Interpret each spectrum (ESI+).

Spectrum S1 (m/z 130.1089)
60.0559 (100) 71.0605 (33)[C3H7N2+] 84.0446 (15) 85.0510 (21) 88.0871 (19)[C3H10N3+] 113.0823 (10)[C4H9N4+] 130.1089 (65)[precursor]
C4H12N5+; most likely C4H11N5 as [M+H]+. No structure assigned. Class: Organonitrogen compounds. RT 2.0 min.

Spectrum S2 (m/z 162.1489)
58.0655 (1)[C3H8N+] 59.0494 (2)[C3H7O+] 59.0733 (1) 86.0966 (6)[C5H12N+] 104.1071 (10)[C5H14NO+] 162.1490 (100)[precursor]
Composition C8H20NO2+; not identified further. Class: Organonitrogen compounds. RT 2.0 min.

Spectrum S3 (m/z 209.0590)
58.0654 (100)[C3H8N+] 84.0809 (4) 95.0856 (3) 109.0763 (7)[C6H9N2+] 110.0602 (26)[C6H8NO+] 124.0065 (20)[C2H6NO3S+] 127.0866 (4) 135.0806 (4) 135.1167 (3) 149.0963 (2) 149.1332 (3) 151.0175 (5)[C3H7N2O3S+] 163.1482 (3) 164.0378 (87)[C5H10NO3S+] 190.9540 (3) 191.1069 (4) 192.0328 (22)[C6H10NO4S+] 209.0593 (74)[precursor]
C6H13N2O4S+; most likely C6H12N2O4S as [M+H]+. No structure assigned. Class: Carboxylic acids and derivatives. RT 2.0 min.

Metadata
Mass spectrometer: Q Exactive HF
Setting: river, Luxembourg monitoring
Material: river surface water
Method: LC-HRMS Q Exactive HF, positive mode
Extract: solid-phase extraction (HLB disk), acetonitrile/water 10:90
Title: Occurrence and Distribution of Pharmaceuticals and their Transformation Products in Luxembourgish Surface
